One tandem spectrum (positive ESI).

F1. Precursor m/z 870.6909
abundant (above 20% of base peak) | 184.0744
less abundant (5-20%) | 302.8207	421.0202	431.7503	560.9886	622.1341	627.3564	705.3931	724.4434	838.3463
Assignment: [M+H]+ of PC 42:2, C50H96NO8P (rule-based lipid annotation). Sum composition; the individual chains are not resolved. RT = 520 s

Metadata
Mass spectrometer: maXis
Method: C18 reversed phase, ESI, maXis Q-TOF
Run type: blank
Data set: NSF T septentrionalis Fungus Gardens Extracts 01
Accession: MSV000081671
